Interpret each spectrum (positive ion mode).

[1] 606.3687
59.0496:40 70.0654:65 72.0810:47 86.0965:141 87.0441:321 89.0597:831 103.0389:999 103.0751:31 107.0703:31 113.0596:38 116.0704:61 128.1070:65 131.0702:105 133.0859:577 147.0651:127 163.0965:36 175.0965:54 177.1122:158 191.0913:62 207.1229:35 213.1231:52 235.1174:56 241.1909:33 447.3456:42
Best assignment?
C26H56NO14+; most likely C26H52O14 as [M+NH4]+. No structure assigned. Observed at 3.0 min.
Peaks:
- m/z 235.1174 C10H19O6+
- m/z 191.0913 C8H15O5+
- m/z 177.1122 C8H17O4+
- m/z 175.0965 C8H15O4+
- m/z 147.0651 C6H11O4+
- m/z 131.0702 C6H11O3+
- m/z 103.0389 C4H7O3+
- m/z 89.0597 C4H9O2+
- m/z 87.0441 C4H7O2+
- m/z 59.0496 C3H7O+
Ranked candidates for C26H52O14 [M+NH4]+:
- CCOC(=O)COCCOCCOCCOCCOCCOCCOCCOCCOCCOCCOCCO (in silico) (11%)
- COC(=O)CCOCCOCCOCCOCCOCCOCCOCCOCCOCCOCCOCCO (6%)
- none of these (83%)

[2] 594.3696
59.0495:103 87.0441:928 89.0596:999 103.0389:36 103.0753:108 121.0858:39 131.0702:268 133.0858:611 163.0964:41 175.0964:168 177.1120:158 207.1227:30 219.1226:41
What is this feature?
C25H56NO14+; most likely C25H52O14 as [M+NH4]+. No structure assigned. Observed at 3.0 min.
Peaks:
- m/z 219.1226 C10H19O5+
- m/z 177.1120 C8H17O4+
- m/z 175.0964 C8H15O4+
- m/z 163.0964 C7H15O4+
- m/z 131.0702 C6H11O3+
- m/z 103.0753 C5H11O2+
- m/z 89.0596 C4H9O2+
- m/z 87.0441 C4H7O2+
- m/z 59.0495 C3H7O+

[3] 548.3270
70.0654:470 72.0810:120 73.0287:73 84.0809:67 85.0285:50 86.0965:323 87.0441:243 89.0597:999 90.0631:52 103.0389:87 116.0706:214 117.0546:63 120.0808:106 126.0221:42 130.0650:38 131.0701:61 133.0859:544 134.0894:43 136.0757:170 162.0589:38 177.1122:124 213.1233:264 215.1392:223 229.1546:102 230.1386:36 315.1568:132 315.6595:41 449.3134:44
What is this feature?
Ion formula C23H50NO13+; adduct and structure open. Observed at 3.0 min.
Peaks:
- m/z 177.1122 C8H17O4+
- m/z 131.0701 C6H11O3+
- m/z 117.0546 C5H9O3+
- m/z 103.0389 C4H7O3+
- m/z 89.0597 C4H9O2+
- m/z 87.0441 C4H7O2+
- m/z 85.0285 C4H5O2+
- m/z 73.0287 C3H5O2+

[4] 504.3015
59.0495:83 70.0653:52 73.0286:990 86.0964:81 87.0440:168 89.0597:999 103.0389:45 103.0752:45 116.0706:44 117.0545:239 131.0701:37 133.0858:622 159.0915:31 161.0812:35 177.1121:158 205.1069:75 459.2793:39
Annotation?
C21H46NO12+; most likely C21H42O12 as [M+NH4]+. No structure assigned. Class: Carboxylic acids and derivatives. Observed at 3.0 min.
Peaks:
- m/z 205.1069 C9H17O5+
- m/z 177.1121 C8H17O4+
- m/z 117.0545 C5H9O3+
- m/z 103.0752 C5H11O2+
- m/z 103.0389 C4H7O3+
- m/z 89.0597 C4H9O2+
- m/z 87.0440 C4H7O2+
- m/z 73.0286 C3H5O2+
- m/z 59.0495 C3H7O+

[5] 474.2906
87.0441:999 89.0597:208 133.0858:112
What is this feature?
C20H44NO11+; most likely C20H40O11 as [M+NH4]+. No structure assigned. Class: Organooxygen compounds. Observed at 3.1 min.
Peaks:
- m/z 89.0597 C4H9O2+
- m/z 87.0441 C4H7O2+
Ranked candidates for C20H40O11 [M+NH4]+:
- CC(=O)OCCOCCOCCOCCOCCOCCOCCOCCOCCO (in silico) (23%)
- none of these (77%)

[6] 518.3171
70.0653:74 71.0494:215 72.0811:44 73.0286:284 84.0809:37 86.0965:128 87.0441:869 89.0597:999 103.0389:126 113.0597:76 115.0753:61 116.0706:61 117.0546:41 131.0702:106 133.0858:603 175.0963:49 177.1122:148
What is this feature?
C22H48NO12+; most likely C22H44O12 as [M+NH4]+. No structure assigned. Observed at 3.1 min.
Peaks:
- m/z 177.1122 C8H17O4+
- m/z 175.0963 C8H15O4+
- m/z 131.0702 C6H11O3+
- m/z 117.0546 C5H9O3+
- m/z 115.0753 C6H11O2+
- m/z 113.0597 C6H9O2+
- m/z 103.0389 C4H7O3+
- m/z 89.0597 C4H9O2+
- m/z 87.0441 C4H7O2+
- m/z 73.0286 C3H5O2+
- m/z 71.0494 C4H7O+
Ranked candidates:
- COC(=O)CCOCCOCCOCCOCCOCCOCCOCCOCCOCCO as [M+NH4]+ (10%)
- OCCOCCOCCOCCOCCOC=COCCOCCOCCOCCOCCO as [M+NH4]+ (in silico) (7%)
- NOCCOCCOCCOCCOCCOCCOCCOCCOCCOCCOCCO as [M+H]+ (3%)
- none of these (80%)

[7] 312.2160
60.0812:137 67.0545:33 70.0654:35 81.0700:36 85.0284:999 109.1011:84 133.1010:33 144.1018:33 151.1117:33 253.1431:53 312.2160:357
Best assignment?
Fragments are those of a acylcarnitine. Mass fits CAR 10:2, C17H29NO4, as [M+H]+. Observed at 3.2 min.
Peaks:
- m/z 312.2160 C17H30NO4+ (precursor)
- m/z 253.1431 C14H21O4+ (C3H9N lost)
- m/z 109.1011 C8H13+
- m/z 85.0284 C4H5O2+
- m/z 60.0812 C3H10N+

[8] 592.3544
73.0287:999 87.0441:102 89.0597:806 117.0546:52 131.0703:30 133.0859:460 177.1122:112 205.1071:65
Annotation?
C25H54NO14+; most likely C25H50O14 as [M+NH4]+. No structure assigned. Class: Carboxylic acids and derivatives. Observed at 3.2 min.
Peaks:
- m/z 205.1071 C9H17O5+
- m/z 177.1122 C8H17O4+
- m/z 117.0546 C5H9O3+
- m/z 89.0597 C4H9O2+
- m/z 87.0441 C4H7O2+
- m/z 73.0287 C3H5O2+
Ranked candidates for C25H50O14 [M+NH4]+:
- O=COCCOCCOCCOCCOCCOCCOCCOCCOCCOCCOCCOCCO (in silico) (19%)
- COC(=O)COCCOCCOCCOCCOCCOCCOCCOCCOCCOCCOCCO (5%)
- O=C(O)CCOCCOCCOCCOCCOCCOCCOCCOCCOCCOCCOCCO (4%)
- none of these (72%)

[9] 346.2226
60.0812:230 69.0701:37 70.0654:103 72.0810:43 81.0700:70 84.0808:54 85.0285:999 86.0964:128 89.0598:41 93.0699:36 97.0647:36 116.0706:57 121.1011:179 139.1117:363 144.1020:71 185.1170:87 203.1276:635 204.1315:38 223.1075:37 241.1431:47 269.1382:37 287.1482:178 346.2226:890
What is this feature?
Level 3: CAR 10:1;O2 | C17H31NO6 | [M+H]+. The places of the oxygens and of any double bond are not determined. Observed at 3.2 min.
Peaks:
- m/z 346.2226 C17H32NO6+ (precursor)
- m/z 287.1482 C14H23O6+ (C3H9N lost)
- m/z 241.1431 C13H21O4+ (C4H11NO2 lost)
- m/z 203.1276 C10H19O4+ (C7H13NO2 lost)
- m/z 185.1170 C10H17O3+ (C7H15NO3 lost)
- m/z 144.1020 C7H14NO2+
- m/z 139.1117 C9H15O+
- m/z 121.1011 C9H13+
- m/z 116.0706 C5H10NO2+
- m/z 89.0598 C4H9O2+
- m/z 86.0964 C5H12N+
- m/z 85.0285 C4H5O2+
- m/z 84.0808 C5H10N+
- m/z 81.0700 C6H9+
- m/z 72.0810 C4H10N+
- m/z 70.0654 C4H8N+
- m/z 60.0812 C3H10N+

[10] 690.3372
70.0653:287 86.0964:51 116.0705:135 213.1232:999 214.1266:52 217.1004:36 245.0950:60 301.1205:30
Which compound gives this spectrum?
Ion formula C30H52N5O11S+; adduct and structure open. Observed at 3.4 min.
Peaks:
- m/z 213.1232 C10H17N2O3+
- m/z 116.0705 C5H10NO2+
- m/z 86.0964 C5H12N+
- m/z 70.0653 C4H8N+

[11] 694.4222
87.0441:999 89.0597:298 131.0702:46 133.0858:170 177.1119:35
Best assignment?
C30H64NO16+; most likely C30H60O16 as [M+NH4]+. No structure assigned. Class: Organooxygen compounds. Observed at 3.5 min.
Peaks:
- m/z 131.0702 C6H11O3+
- m/z 89.0597 C4H9O2+
- m/z 87.0441 C4H7O2+
Ranked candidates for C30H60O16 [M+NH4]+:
- CC(=O)OCCOCCOCCOCCOCCOCCOCCOCCOCCOCCOCCOCCOCCOCCO (in silico) (18%)
- none of these (82%)

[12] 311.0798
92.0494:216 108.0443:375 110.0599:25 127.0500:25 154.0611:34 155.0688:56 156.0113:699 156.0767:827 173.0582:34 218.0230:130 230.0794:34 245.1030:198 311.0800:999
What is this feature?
Putatively Sulfadimethoxine (C12H14N4O4S, [M+H]+): COc1cc(NS(=O)(=O)c2ccc(N)cc2)nc(OC)n1 Could also be Sulfadoxine (COc1ncnc(NS(=O)(=O)c2ccc(N)cc2)c1OC). (Benzenoids > Benzene and substituted derivatives). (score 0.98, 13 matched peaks). Observed at 3.6 min.
Peaks:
- m/z 311.0800 C12H15N4O4S+ (precursor)
- m/z 245.1030 C12H13N4O2+ (H2O2S lost)
- m/z 218.0230 C6H8N3O4S+ (C6H7N lost)
- m/z 156.0767 C6H10N3O2+ (C6H5NO2S lost)
- m/z 156.0113 C6H6NO2S+ (C6H9N3O2 lost)
- m/z 154.0611 C6H8N3O2+ (C6H7NO2S lost)
- m/z 127.0500 C5H7N2O2+ (C7H8N2O2S lost)
- m/z 110.0599 C6H8NO+
- m/z 108.0443 C6H6NO+
- m/z 92.0494 C6H6N+

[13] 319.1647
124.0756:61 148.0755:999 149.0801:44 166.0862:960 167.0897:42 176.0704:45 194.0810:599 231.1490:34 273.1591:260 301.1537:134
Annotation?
C17H23N2O4+; most likely C17H22N2O4 as [M+H]+. No structure assigned. Observed at 3.6 min.
Peaks:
- m/z 301.1537 C17H21N2O3+ (H2O lost)
- m/z 273.1591 C16H21N2O2+ (CH2O2 lost)
- m/z 194.0810 C10H12NO3+ (C7H11NO lost)
- m/z 176.0704 C10H10NO2+ (C7H13NO2 lost)
- m/z 166.0862 C9H12NO2+ (C8H11NO2 lost)
- m/z 148.0755 C9H10NO+ (C8H13NO3 lost)
- m/z 124.0756 C7H10NO+ (C10H13NO3 lost)

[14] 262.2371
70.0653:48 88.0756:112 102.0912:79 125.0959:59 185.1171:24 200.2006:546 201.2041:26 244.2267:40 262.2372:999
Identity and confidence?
Ion formula C14H32NO3+; adduct and structure open. Class: Organonitrogen compounds. Observed at 3.6 min.
Peaks:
- m/z 262.2372 C14H32NO3+ (precursor)
- m/z 244.2267 C14H30NO2+ (H2O lost)
- m/z 200.2006 C12H26NO+ (C2H6O2 lost)
- m/z 125.0959 C8H13O+ (C6H19NO2 lost)
- m/z 102.0912 C5H12NO+ (C9H20O2 lost)
- m/z 88.0756 C4H10NO+ (C10H22O2 lost)
- m/z 70.0653 C4H8N+ (C10H24O3 lost)

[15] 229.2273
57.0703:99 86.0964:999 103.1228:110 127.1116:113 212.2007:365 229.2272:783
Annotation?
C13H28N2O, [M+H]+, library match (level 2). SMILES CCCCCCCC(=O)NCCCCCN. Observed at 3.7 min.
Peaks:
- m/z 229.2272 C13H29N2O+ (precursor)
- m/z 212.2007 C13H26NO+ (NH3 lost)
- m/z 127.1116 C8H15O+ from *C(=O)CCCCCCC
- m/z 103.1228 C5H15N2+ from *NCCCCCN
- m/z 86.0964 C5H12N+ from *CCCCCN
- m/z 57.0703 C4H9+ from *CCCC

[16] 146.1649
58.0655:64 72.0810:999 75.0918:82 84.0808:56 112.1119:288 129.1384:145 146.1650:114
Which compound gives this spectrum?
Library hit: spermidine; C7H19N3; [M+H]+; NCCCCNCCCN. A positional isomer or stereoisomer could give the same spectrum. Compound class: Organonitrogen compounds. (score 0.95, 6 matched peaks). Observed at 3.7 min.
Peaks:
- m/z 146.1650 C7H20N3+ (precursor)
- m/z 129.1384 C7H17N2+ (NH3 lost)
- m/z 75.0918 C3H11N2+ (C4H9N lost)
- m/z 72.0810 C4H10N+ from *CCCCN
- m/z 58.0655 C3H8N+ (C4H12N2 lost)

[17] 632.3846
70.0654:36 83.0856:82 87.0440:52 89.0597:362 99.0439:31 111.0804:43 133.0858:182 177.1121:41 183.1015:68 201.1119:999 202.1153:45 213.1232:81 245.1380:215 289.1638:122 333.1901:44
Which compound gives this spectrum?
C28H58NO14+; most likely C28H54O14 as [M+NH4]+. No structure assigned. Observed at 3.9 min.
Peaks:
- m/z 333.1901 C16H29O7+
- m/z 289.1638 C14H25O6+
- m/z 245.1380 C12H21O5+
- m/z 201.1119 C10H17O4+
- m/z 183.1015 C10H15O3+
- m/z 177.1121 C8H17O4+
- m/z 111.0804 C7H11O+
- m/z 89.0597 C4H9O2+
- m/z 87.0440 C4H7O2+
- m/z 83.0856 C6H11+
Ranked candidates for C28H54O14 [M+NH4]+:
- O=C(CCCCCCC(=O)OCCOCCOCCOCCOCCO)OCCOCCOCCOCCOCCO (in silico) (13%)
- O=C(O)CCCCCCC(=O)OCCOCCOCCOCCOCCOCCOCCOCCOCCOCCO (in silico) (6%)
- none of these (81%)

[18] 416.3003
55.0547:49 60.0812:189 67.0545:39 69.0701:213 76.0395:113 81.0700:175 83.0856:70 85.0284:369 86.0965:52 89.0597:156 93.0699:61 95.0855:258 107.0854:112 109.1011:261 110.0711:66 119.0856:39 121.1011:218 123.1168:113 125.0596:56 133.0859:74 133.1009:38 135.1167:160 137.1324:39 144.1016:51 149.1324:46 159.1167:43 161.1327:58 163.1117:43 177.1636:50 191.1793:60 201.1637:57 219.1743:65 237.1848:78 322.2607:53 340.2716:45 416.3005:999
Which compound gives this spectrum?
Fragments are those of a acylcarnitine. Mass fits CAR 15:1;O2, C22H41NO6, as [M+H]+. Only the carbons, unsaturation and extra oxygens of the chain are known. Observed at 3.9 min.
Peaks:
- m/z 416.3005 C22H42NO6+ (precursor)
- m/z 237.1848 C15H25O2+ (C7H17NO4 lost)
- m/z 219.1743 C15H23O+ (C7H19NO5 lost)
- m/z 201.1637 C15H21+
- m/z 191.1793 C14H23+
- m/z 177.1636 C13H21+
- m/z 163.1117 C11H15O+
- m/z 161.1327 C12H17+
- m/z 159.1167 C12H15+
- m/z 149.1324 C11H17+
- m/z 144.1016 C7H14NO2+
- m/z 137.1324 C10H17+
- m/z 135.1167 C10H15+
- m/z 125.0596 C7H9O2+
- m/z 123.1168 C9H15+
- m/z 121.1011 C9H13+
- m/z 119.0856 C9H11+
- m/z 109.1011 C8H13+
- m/z 107.0854 C8H11+
- m/z 95.0855 C7H11+
- m/z 93.0699 C7H9+
- m/z 86.0965 C5H12N+
- m/z 85.0284 C4H5O2+
- m/z 83.0856 C6H11+
- m/z 81.0700 C6H9+
- m/z 76.0395 C2H6NO2+
- m/z 69.0701 C5H9+
- m/z 67.0545 C5H7+
- m/z 60.0812 C3H10N+
- m/z 55.0547 C4H7+

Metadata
Source: Homo sapiens
Mass spectrometer: Q Exactive
Study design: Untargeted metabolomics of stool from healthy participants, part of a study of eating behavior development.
Extract: ethanol-water (9:1)
Material: stool
Method: C18 RP-UHPLC, Q Exactive, positive mode
Clinical group: healthy
Data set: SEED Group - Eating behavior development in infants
